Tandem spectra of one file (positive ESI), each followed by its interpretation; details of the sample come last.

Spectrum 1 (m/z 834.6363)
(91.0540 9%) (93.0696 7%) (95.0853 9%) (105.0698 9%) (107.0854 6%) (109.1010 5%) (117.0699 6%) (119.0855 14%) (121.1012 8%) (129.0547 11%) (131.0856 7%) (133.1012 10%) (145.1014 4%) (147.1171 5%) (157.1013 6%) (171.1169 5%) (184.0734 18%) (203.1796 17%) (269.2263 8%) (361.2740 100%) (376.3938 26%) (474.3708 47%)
Composition C49H89NO7P+; not identified further. Class: Glycerophospholipids. tR 24.0 min.
Peaks: 91.0540 C7H7+; 93.0696 C7H9+; 95.0853 C7H11+; 105.0698 C8H9+; 107.0854 C8H11+; 109.1010 C8H13+; 117.0699 C9H9+; 119.0855 C9H11+; 121.1012 C9H13+; 129.0547 C6H9O3+; 131.0856 C10H11+; 133.1012 C10H13+; 145.1014 C11H13+; 147.1171 C11H15+; 157.1013 C12H13+; 171.1169 C13H15+; 184.0734 C5H15NO4P+; 203.1796 C15H23+; 269.2263 C20H29+; 361.2740 C23H37O3+; 376.3938 C26H50N+; 474.3708 C26H53NO4P+

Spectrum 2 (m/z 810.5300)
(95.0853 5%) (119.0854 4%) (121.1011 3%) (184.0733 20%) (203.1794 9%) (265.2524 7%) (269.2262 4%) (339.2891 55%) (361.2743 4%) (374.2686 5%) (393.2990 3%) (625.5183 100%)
Level 3: PS 38:5 | C44H76NO10P | [M+H]+. tR 15.7 min.
Peaks: 95.0853 C7H11+; 203.1794 C15H23+; 265.2524 C18H33O+; 339.2891 C21H39O3+; 374.2686 C23H36NO3+

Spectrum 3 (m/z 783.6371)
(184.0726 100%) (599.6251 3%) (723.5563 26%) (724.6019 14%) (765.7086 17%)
Fragments are those of a sphingomyelin. Mass fits SM 40:3;O2, C45H87N2O6P, as [M+H]+. Only the total of carbons and double bonds is known. tR 20.7 min.
Peaks: 184.0726 C5H15NO4P+; 723.5563 C42H78NO6P+•; 724.6019 C43H83NO5P+ (C2H5NO lost)

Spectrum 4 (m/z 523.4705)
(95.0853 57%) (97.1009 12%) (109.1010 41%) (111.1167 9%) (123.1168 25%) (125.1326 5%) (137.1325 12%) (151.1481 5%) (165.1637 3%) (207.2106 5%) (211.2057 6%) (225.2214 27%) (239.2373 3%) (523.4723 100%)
Composition C33H63O4+; not identified further. Class: Glycerolipids. tR 27.7 min.
Peaks: 95.0853 C7H11+; 97.1009 C7H13+; 109.1010 C8H13+; 111.1167 C8H15+; 123.1168 C9H15+; 125.1326 C9H17+; 137.1325 C10H17+; 151.1481 C11H19+; 165.1637 C12H21+; 207.2106 C15H27+; 211.2057 C14H27O+; 225.2214 C15H29O+; 239.2373 C16H31O+; 523.4723 C33H63O4+ precursor

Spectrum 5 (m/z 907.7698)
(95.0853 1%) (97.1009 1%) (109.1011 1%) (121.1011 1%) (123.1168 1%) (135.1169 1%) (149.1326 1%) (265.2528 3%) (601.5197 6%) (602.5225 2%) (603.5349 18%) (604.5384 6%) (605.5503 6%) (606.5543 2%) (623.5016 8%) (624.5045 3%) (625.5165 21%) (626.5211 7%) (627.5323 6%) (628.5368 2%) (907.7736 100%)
Ion C57H104NaO6+, likely [M+Na]+ of C57H104O6; structure open. Class: Glycerolipids. tR 28.3 min.
Peaks: 95.0853 C7H11+; 109.1011 C8H13+; 135.1169 C10H15+; 265.2528 C18H33O+; 601.5197 C39H69O4+; 603.5349 C39H71O4+; 605.5503 C39H73O4+; 623.5016 C39H68NaO4+; 907.7736 C57H104NaO6+ precursor

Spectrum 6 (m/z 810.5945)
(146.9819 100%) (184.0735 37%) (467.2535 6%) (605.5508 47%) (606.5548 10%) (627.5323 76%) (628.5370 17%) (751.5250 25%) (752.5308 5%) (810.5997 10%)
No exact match. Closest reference: PC 34:1 ([M+Na]+ 782.5670), shifted by +28.0313 (+C2H4). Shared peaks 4, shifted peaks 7. Ion C44H86NNaO8P+, neutral C44H86NO8P. Likely change: C2H4 more (chain two carbons longer, or two methyls). The formula is firmer than the structure. tR 22.1 min.
Peaks: 146.9819 C2H5NaO4P+; 467.2535 C23H41NaO6P+; 605.5508 C39H73O4+; 751.5250 C41H77NaO8P+ (C3H9N lost); 810.5997 C44H86NNaO8P+ precursor

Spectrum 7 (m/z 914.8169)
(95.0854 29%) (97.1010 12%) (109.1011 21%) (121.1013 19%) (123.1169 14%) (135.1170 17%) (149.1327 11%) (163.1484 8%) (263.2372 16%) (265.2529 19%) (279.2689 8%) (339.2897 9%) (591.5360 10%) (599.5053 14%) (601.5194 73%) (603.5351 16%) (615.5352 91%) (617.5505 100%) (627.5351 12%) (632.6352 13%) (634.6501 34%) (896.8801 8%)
Composition C58H108NO6+; not identified further. Class: Glycerolipids. tR 28.1 min.
Peaks: 95.0854 C7H11+; 97.1010 C7H13+; 109.1011 C8H13+; 121.1013 C9H13+; 123.1169 C9H15+; 135.1170 C10H15+; 149.1327 C11H17+; 163.1484 C12H19+; 263.2372 C18H31O+; 265.2529 C18H33O+; 279.2689 C19H35O+; 339.2897 C21H39O3+; 591.5360 C38H71O4+; 599.5053 C39H67O4+; 601.5194 C39H69O4+; 603.5351 C39H71O4+; 615.5352 C40H71O4+; 617.5505 C40H73O4+; 627.5351 C41H71O4+; 632.6352 C42H82NO2+; 634.6501 C42H84NO2+

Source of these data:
Organism or sample type: Homo sapiens
Mass spectrometer: LTQ Velos ETD
Clinical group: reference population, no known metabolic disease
Method: LC-MS/MS lipidomics positive mode
Material: blood plasma
Project: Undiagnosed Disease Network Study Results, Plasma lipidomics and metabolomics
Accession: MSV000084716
